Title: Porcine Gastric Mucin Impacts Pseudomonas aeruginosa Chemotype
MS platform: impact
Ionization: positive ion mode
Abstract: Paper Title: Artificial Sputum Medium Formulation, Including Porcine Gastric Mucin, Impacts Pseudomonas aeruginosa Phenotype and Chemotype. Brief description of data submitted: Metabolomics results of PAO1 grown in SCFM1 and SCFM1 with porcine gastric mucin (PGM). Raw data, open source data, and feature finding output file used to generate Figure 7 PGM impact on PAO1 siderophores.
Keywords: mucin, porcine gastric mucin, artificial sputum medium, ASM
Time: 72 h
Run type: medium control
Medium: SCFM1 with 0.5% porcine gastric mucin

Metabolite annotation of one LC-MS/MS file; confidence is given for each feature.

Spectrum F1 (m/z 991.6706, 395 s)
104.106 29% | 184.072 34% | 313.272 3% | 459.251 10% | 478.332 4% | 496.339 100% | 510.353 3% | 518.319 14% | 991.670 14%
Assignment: Ion formula C48H101N2O14P2+; adduct and structure open. Class: Glycerophospholipids.
Annotated peaks: m/z 104.106 C5H14NO+; m/z 184.072 C5H15NO4P+; m/z 991.670 C48H101N2O14P2+ (precursor)

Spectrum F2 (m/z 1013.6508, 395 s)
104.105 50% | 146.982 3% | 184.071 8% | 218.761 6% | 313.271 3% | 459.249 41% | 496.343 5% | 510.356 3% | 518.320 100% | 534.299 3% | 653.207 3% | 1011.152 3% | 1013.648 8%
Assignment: Ion formula C48H100N2NaO14P2+; adduct and structure open. Class: Glycerophospholipids.
Annotated peaks: m/z 104.105 C5H14NO+; m/z 1013.648 C48H100N2NaO14P2+ (precursor)

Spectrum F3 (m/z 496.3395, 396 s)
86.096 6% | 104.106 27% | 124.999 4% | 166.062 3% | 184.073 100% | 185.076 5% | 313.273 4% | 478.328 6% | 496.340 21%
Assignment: [M+H]+ of LPC 16:0, C24H50NO7P (rule-based lipid annotation).
Annotated peaks: m/z 86.096 C5H12N+; m/z 104.106 C5H14NO+; m/z 124.999 C2H6O4P+; m/z 184.073 C5H15NO4P+; m/z 313.273 C19H37O3+; m/z 478.328 C24H49NO6P+; m/z 496.340 C24H51NO7P+ (precursor)

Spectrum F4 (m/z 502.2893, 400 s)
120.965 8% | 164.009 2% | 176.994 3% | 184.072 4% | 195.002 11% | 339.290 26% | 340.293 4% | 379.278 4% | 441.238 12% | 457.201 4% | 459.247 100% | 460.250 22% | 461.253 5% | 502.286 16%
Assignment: [M+Na]+ of LPE 18:1, C23H46NO7P. This ion alone may not settle the call.
Annotated peaks: m/z 195.002 C3H9NaO6P+; m/z 459.247 C21H41NaO7P+; m/z 502.286 C23H46NNaO7P+ (precursor)

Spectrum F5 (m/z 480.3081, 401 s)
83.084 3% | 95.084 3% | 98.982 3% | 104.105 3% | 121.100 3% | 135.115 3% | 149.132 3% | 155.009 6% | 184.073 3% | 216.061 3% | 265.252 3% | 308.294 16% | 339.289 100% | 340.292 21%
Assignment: LPE 18:1, C23H46NO7P, [M+H]+; lysophosphatidylethanolamine by its class-specific fragments.
Annotated peaks: m/z 155.009 C3H8O5P+; m/z 308.294 C20H38NO+

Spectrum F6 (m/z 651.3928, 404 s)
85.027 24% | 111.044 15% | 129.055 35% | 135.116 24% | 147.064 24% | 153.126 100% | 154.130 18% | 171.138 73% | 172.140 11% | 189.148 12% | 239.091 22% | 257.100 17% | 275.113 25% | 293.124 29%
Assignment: Likely formula C32H58O13 ([M+H]+, ion C32H59O13+). Class: Fatty Acyls.
Annotated peaks: m/z 85.027 C4H5O2+; m/z 111.044 C6H7O2+; m/z 129.055 C6H9O3+; m/z 135.116 C10H15+; m/z 147.064 C6H11O4+; m/z 153.126 C10H17O+; m/z 189.148 C10H21O3+; m/z 239.091 C12H15O5+; m/z 257.100 C12H17O6+
Possible structures for C32H58O13 [M+H]+ (probability): 0.49 Rha-Rha-C10-C10, CCCCCCCC(CC(=O)O)OC(=O)CC(CCCCCCC)OC1OC(C)C(O)C(O)C1OC1OC(C)C(O)C(O)C1O; 0.08 CCCCCCCC(CC(=O)O)OC(=O)CC(CCCCCCC)OC1OC(C)C(O)C(OC2OC(C)C(O)C(O)C2O)C1O; 0.43 something else

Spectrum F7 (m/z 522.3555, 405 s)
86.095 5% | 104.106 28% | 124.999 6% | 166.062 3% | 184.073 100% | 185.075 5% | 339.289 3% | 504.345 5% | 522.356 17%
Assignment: Lipid: LPC 18:1 (C26H52NO7P, [M+H]+). Double-bond position and branching are not determined.
Annotated peaks: m/z 104.106 C5H14NO+; m/z 124.999 C2H6O4P+; m/z 184.073 C5H15NO4P+; m/z 522.356 C26H53NO7P+ (precursor)

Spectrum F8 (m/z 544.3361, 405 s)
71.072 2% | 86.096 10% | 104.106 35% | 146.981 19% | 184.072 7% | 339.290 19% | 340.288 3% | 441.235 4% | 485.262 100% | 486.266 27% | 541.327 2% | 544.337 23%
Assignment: Tentative: LPC 18:1 (C26H52NO7P, [M+Na]+). Compound class: lysophosphatidylcholine.
Annotated peaks: m/z 86.096 C5H12N+; m/z 104.106 C5H14NO+; m/z 146.981 C2H5NaO4P+; m/z 339.290 C24H37N+•; m/z 441.235 C21H39NaO6P+; m/z 485.262 C23H43NaO7P+; m/z 544.337 C26H52NNaO7P+ (precursor)

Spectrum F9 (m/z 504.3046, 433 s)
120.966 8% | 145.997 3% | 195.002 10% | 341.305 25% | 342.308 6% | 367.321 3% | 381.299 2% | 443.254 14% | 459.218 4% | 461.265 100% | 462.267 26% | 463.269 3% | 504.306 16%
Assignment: [M+Na]+ of LPE 18:0, C23H48NO7P; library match, given at the level the spectrum supports.
Annotated peaks: m/z 145.997 C2H6NNaO3P+; m/z 195.002 C3H9NaO6P+; m/z 504.306 C23H48NNaO7P+ (precursor)

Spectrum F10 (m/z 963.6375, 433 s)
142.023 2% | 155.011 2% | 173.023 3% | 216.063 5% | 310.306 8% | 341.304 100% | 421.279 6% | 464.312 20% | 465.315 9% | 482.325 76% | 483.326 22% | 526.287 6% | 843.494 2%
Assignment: Ion formula C46H97N2O14P2+; adduct and structure open. Class: Glycerophospholipids.
Annotated peaks: m/z 482.325 C30H44NO4+

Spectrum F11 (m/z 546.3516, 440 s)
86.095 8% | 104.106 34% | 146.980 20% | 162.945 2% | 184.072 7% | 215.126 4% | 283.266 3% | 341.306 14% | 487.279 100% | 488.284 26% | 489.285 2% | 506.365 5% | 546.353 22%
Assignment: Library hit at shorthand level: LPC 18:0 | C26H54NO7P | [M+Na]+.
Annotated peaks: m/z 104.106 C5H14NO+; m/z 146.980 C2H5NaO4P+; m/z 341.306 C24H39N+•; m/z 487.279 C23H45NaO7P+; m/z 546.353 C26H54NNaO7P+ (precursor)

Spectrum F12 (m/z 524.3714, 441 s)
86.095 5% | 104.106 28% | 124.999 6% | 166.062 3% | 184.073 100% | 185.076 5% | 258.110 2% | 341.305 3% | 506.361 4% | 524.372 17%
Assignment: Level 3: LPC 18:0 | C26H54NO7P | [M+H]+.
Annotated peaks: m/z 86.095 C5H12N+; m/z 104.106 C5H14NO+; m/z 124.999 C2H6O4P+; m/z 184.073 C5H15NO4P+; m/z 524.372 C26H55NO7P+ (precursor)

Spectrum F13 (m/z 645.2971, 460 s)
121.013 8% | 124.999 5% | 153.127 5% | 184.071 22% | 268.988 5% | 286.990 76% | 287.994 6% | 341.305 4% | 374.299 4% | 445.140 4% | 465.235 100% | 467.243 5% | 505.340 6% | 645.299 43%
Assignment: No confident match or formula.

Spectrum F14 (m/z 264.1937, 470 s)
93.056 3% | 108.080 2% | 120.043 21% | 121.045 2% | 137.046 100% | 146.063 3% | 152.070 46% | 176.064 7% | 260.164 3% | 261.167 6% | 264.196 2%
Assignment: Likely formula C16H25NO2 ([M+H]+, ion C16H26NO2+). Class: Benzene and substituted derivatives.
Annotated peaks: m/z 120.043 C7H6NO+; m/z 137.046 C7H7NO2+•; m/z 152.070 C8H10NO2+; m/z 264.196 C16H26NO2+ (precursor)
Possible structures for C16H25NO2 [M+H]+ (probability): 0.30 2-ethylhexyl 4-(methylamino)benzoate, CCCCC(CC)COC(=O)c1ccc(NC)cc1; 0.08 octan-2-yl 4-(methylamino)benzoate, CCCCCCC(C)OC(=O)c1ccc(NC)cc1; 0.62 something else

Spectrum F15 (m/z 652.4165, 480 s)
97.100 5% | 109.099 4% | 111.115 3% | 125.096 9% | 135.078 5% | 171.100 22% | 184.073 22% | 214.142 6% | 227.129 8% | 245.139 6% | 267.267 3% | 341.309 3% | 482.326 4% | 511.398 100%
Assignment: Ion formula C32H63NO10P+; adduct and structure open. Class: Glycerophospholipids.
Annotated peaks: m/z 97.100 C7H13+; m/z 125.096 C8H13O+; m/z 171.100 C9H15O3+; m/z 184.073 C5H15NO4P+; m/z 214.142 C11H20NO3+; m/z 511.398 C30H55O6+

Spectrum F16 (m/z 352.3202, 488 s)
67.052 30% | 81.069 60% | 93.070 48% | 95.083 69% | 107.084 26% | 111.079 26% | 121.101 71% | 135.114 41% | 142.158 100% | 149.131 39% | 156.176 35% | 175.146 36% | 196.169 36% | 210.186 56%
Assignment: Ion formula C22H42NO2+; adduct and structure open.
Annotated peaks: m/z 81.069 C6H9+; m/z 93.070 C7H9+; m/z 107.084 C8H11+; m/z 111.079 C7H11O+; m/z 121.101 C9H13+; m/z 142.158 C9H20N+; m/z 149.131 C11H17+; m/z 175.146 C13H19+; m/z 196.169 C12H22NO+

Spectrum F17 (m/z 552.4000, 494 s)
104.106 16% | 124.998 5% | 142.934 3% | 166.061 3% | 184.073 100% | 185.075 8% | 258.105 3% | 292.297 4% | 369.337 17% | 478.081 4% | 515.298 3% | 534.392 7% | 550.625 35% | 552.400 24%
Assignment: Level 3: LPC 20:0 | C28H58NO7P | [M+H]+.
Annotated peaks: m/z 104.106 C5H14NO+; m/z 124.998 C2H6O4P+; m/z 184.073 C5H15NO4P+; m/z 292.297 C20H38N+; m/z 369.337 C26H43N+•; m/z 552.400 C28H59NO7P+ (precursor)

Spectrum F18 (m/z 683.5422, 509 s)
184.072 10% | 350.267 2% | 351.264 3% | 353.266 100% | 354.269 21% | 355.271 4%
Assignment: Ion formula C38H76NaO8+; adduct and structure open.
Annotated peaks: m/z 184.072 C9H12O4+•

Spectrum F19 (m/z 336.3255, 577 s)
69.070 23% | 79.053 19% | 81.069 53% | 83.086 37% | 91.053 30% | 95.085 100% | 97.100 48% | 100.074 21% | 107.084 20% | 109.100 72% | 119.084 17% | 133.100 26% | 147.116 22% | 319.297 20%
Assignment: Ion formula C22H42NO+; adduct and structure open.
Annotated peaks: m/z 69.070 C5H9+; m/z 79.053 C6H7+; m/z 81.069 C6H9+; m/z 91.053 C7H7+; m/z 95.085 C7H11+; m/z 97.100 C7H13+; m/z 107.084 C8H11+; m/z 109.100 C8H13+; m/z 119.084 C9H11+; m/z 133.100 C10H13+; m/z 147.116 C11H15+; m/z 319.297 C22H39O+

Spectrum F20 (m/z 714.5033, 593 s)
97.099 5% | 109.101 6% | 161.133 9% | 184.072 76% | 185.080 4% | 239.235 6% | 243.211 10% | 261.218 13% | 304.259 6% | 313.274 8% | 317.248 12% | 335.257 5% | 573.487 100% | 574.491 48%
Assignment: Ion formula C39H73NO8P+; adduct and structure open. Class: Glycerophospholipids.
Annotated peaks: m/z 109.101 C8H13+; m/z 184.072 C5H15NO4P+; m/z 185.080 C9H13O4+; m/z 239.235 C16H31O+; m/z 335.257 C21H35O3+; m/z 573.487 C37H65O4+

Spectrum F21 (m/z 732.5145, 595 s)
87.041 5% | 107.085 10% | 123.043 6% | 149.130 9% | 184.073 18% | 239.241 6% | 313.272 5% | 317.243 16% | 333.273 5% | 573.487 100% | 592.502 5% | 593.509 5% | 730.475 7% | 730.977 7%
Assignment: Ion formula C39H75NO9P+; adduct and structure open. Class: Glycerophospholipids.
Annotated peaks: m/z 107.085 C8H11+; m/z 123.043 C7H7O2+; m/z 184.073 C5H15NO4P+; m/z 313.272 C19H37O3+; m/z 573.487 C37H65O4+; m/z 592.502 C33H71NO5P+; m/z 593.509 C37H69O5+

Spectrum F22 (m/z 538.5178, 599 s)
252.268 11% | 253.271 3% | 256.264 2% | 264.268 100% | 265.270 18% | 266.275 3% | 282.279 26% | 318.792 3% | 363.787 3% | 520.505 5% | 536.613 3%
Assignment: Level 3: Cer 18:1;O2/16:0 | C34H67NO3 | [M+H]+.
Annotated peaks: m/z 264.268 C18H34N+; m/z 282.279 C18H36NO+; m/z 520.505 C34H66NO2+

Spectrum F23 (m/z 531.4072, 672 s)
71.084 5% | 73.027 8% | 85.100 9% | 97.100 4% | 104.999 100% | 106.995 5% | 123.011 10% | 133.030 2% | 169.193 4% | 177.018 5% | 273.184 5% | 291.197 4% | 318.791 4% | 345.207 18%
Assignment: Ion formula C30H59O5S+; adduct and structure open. Class: Carboxylic acids and derivatives.
Annotated peaks: m/z 71.084 C5H11+; m/z 73.027 C3H5O2+; m/z 85.100 C6H13+; m/z 104.999 C3H5O2S+; m/z 123.011 C3H7O3S+; m/z 169.193 C12H25+; m/z 273.184 C18H25O2+; m/z 345.207 C18H33O4S+

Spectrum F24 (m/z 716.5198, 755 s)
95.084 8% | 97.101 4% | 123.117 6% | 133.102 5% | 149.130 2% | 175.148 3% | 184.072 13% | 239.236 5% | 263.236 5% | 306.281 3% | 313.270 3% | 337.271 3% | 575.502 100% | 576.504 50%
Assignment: Ion formula C39H75NO8P+; adduct and structure open. Class: Glycerophospholipids.
Annotated peaks: m/z 95.084 C7H11+; m/z 97.101 C7H13+; m/z 123.117 C9H15+; m/z 184.072 C5H15NO4P+; m/z 239.236 C16H31O+; m/z 263.236 C18H31O+; m/z 575.502 C37H67O4+

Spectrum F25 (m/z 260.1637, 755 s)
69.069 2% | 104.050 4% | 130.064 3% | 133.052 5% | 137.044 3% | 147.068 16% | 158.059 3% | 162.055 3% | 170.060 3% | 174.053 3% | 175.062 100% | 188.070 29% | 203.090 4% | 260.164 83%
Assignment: [M+H]+ of 2-heptyl-3-hydroxy-4(1H)-Quinolone (C16H21NO2); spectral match. CCCCCCCc1[nH]c2ccccc2c(=O)c1O. Compound class: Organoheterocyclic compounds > Quinolines and derivatives.
Annotated peaks: m/z 104.050 C7H6N+; m/z 130.064 C9H8N+; m/z 147.068 C9H9NO+•; m/z 158.059 C10H8NO+; m/z 162.055 C9H8NO2+; m/z 175.062 C10H9NO2+•; m/z 188.070 C11H10NO2+; m/z 260.164 C16H22NO2+ (precursor)

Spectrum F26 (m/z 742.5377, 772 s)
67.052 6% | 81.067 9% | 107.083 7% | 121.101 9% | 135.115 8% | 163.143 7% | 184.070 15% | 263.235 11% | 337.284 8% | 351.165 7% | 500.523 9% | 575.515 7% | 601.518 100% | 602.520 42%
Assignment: Ion formula C41H77NO8P+; adduct and structure open. Class: Glycerophospholipids.
Annotated peaks: m/z 121.101 C9H13+; m/z 263.235 C18H31O+; m/z 337.284 C18H42O3P+; m/z 601.518 C39H69O4+

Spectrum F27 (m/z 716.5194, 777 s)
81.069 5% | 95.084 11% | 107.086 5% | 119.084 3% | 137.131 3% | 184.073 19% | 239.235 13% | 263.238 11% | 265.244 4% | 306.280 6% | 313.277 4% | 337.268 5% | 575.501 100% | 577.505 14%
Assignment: Ion formula C39H75NO8P+; adduct and structure open. Class: Glycerophospholipids.
Annotated peaks: m/z 81.069 C6H9+; m/z 95.084 C7H11+; m/z 239.235 C16H31O+; m/z 575.501 C37H67O4+
